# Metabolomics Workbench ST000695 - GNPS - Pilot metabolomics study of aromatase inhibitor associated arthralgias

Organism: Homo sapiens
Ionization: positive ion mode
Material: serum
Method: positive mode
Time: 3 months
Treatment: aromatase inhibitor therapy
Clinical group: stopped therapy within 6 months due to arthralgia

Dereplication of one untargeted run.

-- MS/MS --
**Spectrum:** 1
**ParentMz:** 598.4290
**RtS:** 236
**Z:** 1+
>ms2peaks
405.371  100.0 <C27H49O2+ (C6H11NO6 lost)>
598.427  44.8 <C33H60NO8+ precursor>
563.499  20.5
545.382  19.9 <C33H53O6+ (2 H2O + NH3 lost)>
545.492  14.8
581.503  13.4
447.385  9.9 <C29H51O3+ (C4H9NO5 lost)>
527.475  9.2
581.400  7.7
429.371  6.9 <C29H49O2+ (C4H11NO6 lost)>
501.383  6.5
581.269  5.2
517.471  4.4
509.461  3.6
471.368  3.3
563.393  3.0
-> C33H60NO8+; most likely C33H56O8 as [M+NH4]+. No structure assigned.
Ranked candidates for C33H56O8 [M+NH4]+: CCCCCCCCCCCCCCCCCCCCCc1cc(O)cc(OC2OC(C(=O)O)C(O)C(O)C2O)c1 (in silico): 0.21 | none of these: 0.79

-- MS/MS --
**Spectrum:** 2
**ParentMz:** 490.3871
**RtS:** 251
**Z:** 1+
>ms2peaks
490.391  100.0 <C30H52NO4+ precursor>
100.112  64.5 <C6H14N+>
83.087  13.0 <C6H11+>
195.032  2.5
55.058  1.3
-> Composition C30H52NO4+; not identified further. Class: Steroids and steroid derivatives.

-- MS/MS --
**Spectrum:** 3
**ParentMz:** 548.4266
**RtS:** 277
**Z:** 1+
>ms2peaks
531.404  100.0 <C33H55O5+ (NH3 lost)>
265.107  40.9 <C14H17O5+>
548.431  26.0 <C33H58NO5+ precursor>
165.092  20.9 <C10H13O2+>
431.384  16.7
513.395  7.6 <C33H53O4+ (H2O + NH3 lost)>
468.385  3.7
531.273  2.8
149.095  2.7
153.091  2.5
147.079  2.3
-> [M+NH4]+ of C33H54O5: vitamin e succinate, Cc1c(C)c2c(c(C)c1OC(=O)CCC(=O)O)CCC(C)(CCCC(C)CCCC(C)CCCC(C)C)O2, or an isomer much like it. Class: Prenol lipids.
Ranked candidates for C33H54O5 [M+NH4]+: vitamin e succinate, Cc1c(C)c2c(c(C)c1OC(=O)CCC(=O)O)CCC(C)(CCCC(C)CCCC(C)CCCC(C)C)O2: 0.91 | none of these: 0.09

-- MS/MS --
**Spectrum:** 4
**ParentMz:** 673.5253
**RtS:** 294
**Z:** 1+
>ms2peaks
673.522  100.0 <C37H74N2O6P+ precursor>
184.073  41.9 <C5H15NO4P+>
509.185  12.3
621.310  9.5
453.121  8.7
565.244  2.6
397.061  2.4
271.206  2.1 <C19H27O+>
279.113  2.1
223.051  1.8
433.155  1.7
241.065  1.1
86.097  1.0
655.512  0.9
125.003  0.9
-> Lipid: SM 32:2;O2 (C37H73N2O6P, [M+H]+).

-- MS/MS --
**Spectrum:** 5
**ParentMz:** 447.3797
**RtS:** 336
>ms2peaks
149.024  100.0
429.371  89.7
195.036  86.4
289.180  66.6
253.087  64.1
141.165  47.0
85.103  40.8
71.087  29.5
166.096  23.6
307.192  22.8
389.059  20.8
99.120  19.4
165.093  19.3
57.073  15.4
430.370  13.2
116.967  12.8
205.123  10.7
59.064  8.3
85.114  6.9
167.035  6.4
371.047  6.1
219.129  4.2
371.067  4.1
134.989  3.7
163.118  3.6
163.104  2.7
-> Unknown.

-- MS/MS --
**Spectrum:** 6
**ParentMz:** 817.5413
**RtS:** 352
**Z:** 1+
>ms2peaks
817.542  100.0 <C48H73N4O7+ precursor>
219.174  48.6 <C15H23O+>
759.560  48.5 <C47H73N3O5+•>
744.455  16.3 <C44H62N3O7+ (C4H11N lost)>
179.106  11.2 <C11H15O2+>
758.557  10.3
184.074  8.4
688.388  3.6
800.527  2.9
235.170  2.7 <C15H23O2+>
632.329  2.1
576.267  1.8
503.295  1.3
560.262  1.3
185.076  1.3
756.553  1.3
756.519  1.2
203.148  1.1
-> Composition C48H73N4O7+; not identified further. Class: Benzene and substituted derivatives.
Ranked candidates for C48H69N3O7 [M+NH4]+: CC(C)(C)c1cc(Cn2c(=O)n(Cc3cc(C(C)(C)C)c(O)c(C(C)(C)C)c3)c(=O)n(Cc3cc(C(C)(C)C)c(O)c(C(C)(C)CO)c3)c2=O)cc(C(C)(C)C)c1O (in silico): 0.08 | CC(C)(C)c1cc(Cn2c(=O)n(Cc3cc(C(C)(C)C)c(O)c(C(C)(C)C)c3)c(=O)n(Cc3cc(C(C)(C)C)c(O)c(C(C)(C)C)c3O)c2=O)cc(C(C)(C)C)c1O (in silico): 0.06 | none of these: 0.86

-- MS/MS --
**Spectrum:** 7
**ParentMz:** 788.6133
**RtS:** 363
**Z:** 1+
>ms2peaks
788.614  100.0 <C44H87NO8P+ precursor>
647.497  53.3
184.073  41.1 <C5H15NO4P+>
730.538  17.7 <C40H77NO8P+ (C4H10 lost)>
782.574  16.0
730.584  15.9
728.513  14.7
502.325  7.4
603.524  4.7
599.496  4.6
500.311  4.5
783.573  4.2
729.496  3.5
777.587  3.5
776.588  3.2
573.489  2.8
786.000  2.3
780.539  2.3
361.271  2.1
605.502  2.1
185.076  1.9
770.599  1.9
478.320  1.8
776.549  1.8
649.816  1.4
550.337  1.3
786.304  1.2
660.421  1.2
478.347  1.2
125.000  1.2
520.330  1.1
786.077  1.1
648.418  1.1
-> Fragments are those of a phosphatidylcholine. Mass fits PC 36:1, C44H86NO8P, as [M+H]+. Only the total of carbons and double bonds is known.

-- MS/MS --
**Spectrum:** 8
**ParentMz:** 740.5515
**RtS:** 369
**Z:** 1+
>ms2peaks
599.498  100.0
184.073  28.2 <C5H15NO4P+>
732.549  6.0
729.581  2.6
-> Composition C42H79NO7P+; not identified further.

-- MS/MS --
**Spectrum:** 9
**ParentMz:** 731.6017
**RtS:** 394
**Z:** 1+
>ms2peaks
731.599  100.0 <C41H84N2O6P+ precursor>
184.073  90.6 <C5H15NO4P+>
713.591  10.1
729.252  5.7
125.000  5.2 <C2H6O4P+>
86.098  2.6
-> sphingomyelin; SM 36:1;O2; C41H83N2O6P; [M+H]+.

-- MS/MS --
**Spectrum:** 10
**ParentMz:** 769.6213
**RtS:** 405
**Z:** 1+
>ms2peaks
760.580  100.0
761.583  91.8
184.073  51.3 <C5H15NO4P+>
185.076  10.0
762.586  7.4
-> Formula only (level 4): ion C44H86N2O6P+; adduct uncertain.

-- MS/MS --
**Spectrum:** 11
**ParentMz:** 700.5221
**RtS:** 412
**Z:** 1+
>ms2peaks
700.523  100.0 <C39H75NO7P+ precursor>
337.272  55.8 <C21H37O3+>
364.259  23.2 <C18H39NO4P+>
559.505  14.5
460.281  3.3 <C23H43NO6P+>
279.268  2.4 <C19H35O+>
266.283  2.0 <C18H36N+>
682.512  1.5
311.258  1.3
438.300  1.1 <C21H45NO6P+>
-> PE O-34:3, C39H74NO7P, [M+H]+ (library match). Sum composition; the individual chains are not resolved. Class: ether phosphatidylethanolamine.

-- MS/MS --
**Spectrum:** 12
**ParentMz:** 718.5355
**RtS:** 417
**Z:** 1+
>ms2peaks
577.515  100.0
184.073  31.2 <C5H15NO4P+>
-> Composition C39H77NO8P+; not identified further. Class: Glycerophospholipids.

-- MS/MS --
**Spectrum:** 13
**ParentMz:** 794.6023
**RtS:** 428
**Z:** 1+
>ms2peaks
794.598  100.0 <C46H85NO7P+ precursor>
184.073  20.2 <C5H15NO4P+>
653.546  17.7
786.595  2.8
554.358  0.6
792.041  0.5
-> Level 3: PC O-38:5 | C46H84NO7P | [M+H]+.

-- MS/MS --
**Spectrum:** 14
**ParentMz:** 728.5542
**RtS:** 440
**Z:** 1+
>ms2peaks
728.554  100.0 <C41H79NO7P+ precursor>
339.288  29.8 <C21H39O3+>
337.273  28.4 <C21H37O3+>
587.536  18.6
390.275  14.1 <C20H41NO4P+>
392.290  13.9 <C24H40O4+•>
462.297  1.9 <C23H45NO6P+>
460.280  1.8
710.546  1.6 <C41H77NO6P+ (H2O lost)>
307.299  1.5 <C21H39O+>
294.314  1.1
292.300  1.0
579.530  0.9
305.282  0.8
726.211  0.6
569.529  0.6
-> C41H79NO7P+; most likely C41H78NO7P as [M+H]+. No structure assigned. Class: Glycerophospholipids.

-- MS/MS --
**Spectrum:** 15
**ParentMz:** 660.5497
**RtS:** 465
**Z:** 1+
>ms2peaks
625.514  100.0
660.552  89.9 <C39H75NNaO5+ precursor>
339.288  88.7
643.528  68.9 <C39H72NaO5+ (NH3 lost)>
287.237  17.0 <C20H31O+>
361.271  15.8 <C21H38NaO3+>
269.224  10.3
337.271  6.5 <C19H38NaO3+>
203.178  5.8
313.266  2.8
601.513  2.6
265.251  2.2
189.167  2.1
363.290  2.0
505.382  2.0
-> Composition C39H75NNaO5+; not identified further. Another ion of the same compound would help confirm this.

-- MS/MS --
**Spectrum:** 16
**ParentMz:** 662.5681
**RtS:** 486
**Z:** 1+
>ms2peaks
627.535  100.0 <C41H71O4+ (H2O + NH3 lost)>
662.564  99.7
339.289  74.2 <C21H39O3+>
341.304  69.7 <C21H41O3+>
645.537  64.4
361.277  13.0 <C26H35N+•>
287.236  11.9 <C20H31O+>
289.250  8.1
363.275  7.0
271.241  6.1 <C20H31+>
269.226  3.3
199.148  3.1
121.103  2.9
81.073  2.2
365.309  2.1
363.311  2.1
338.202  2.0
-> DG 38:4, C41H72O5, [M+NH4]+; diacylglycerol by its class-specific fragments.

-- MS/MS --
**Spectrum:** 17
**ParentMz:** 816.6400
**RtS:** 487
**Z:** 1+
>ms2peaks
184.074  100.0 <C5H15NO4P+>
758.563  71.9
185.076  12.5
195.037  12.4
186.078  5.9
-> Level 3: PC 38:1 | C46H90NO8P | [M+H]+.

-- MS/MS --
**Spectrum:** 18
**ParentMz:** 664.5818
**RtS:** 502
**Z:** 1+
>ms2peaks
629.548  100.0 <C41H73O4+ (H2O + NH3 lost)>
646.609  70.8
664.572  45.7
339.289  38.4 <C21H39O3+>
647.552  31.8
628.616  17.8
341.306  12.9 <C21H41O3+>
262.253  12.2 <C18H32N+>
337.275  11.7 <C21H37O3+>
552.345  9.7
365.304  8.8 <C23H41O3+>
367.321  7.2 <C23H43O3+>
363.283  6.2
250.248  6.0
616.584  5.1
628.575  4.7
264.266  4.2
59.064  2.6
629.678  2.6
341.335  2.5
311.258  2.4
289.243  2.3
341.294  2.2
-> Composition C41H78NO5+; not identified further. Class: Glycerolipids.
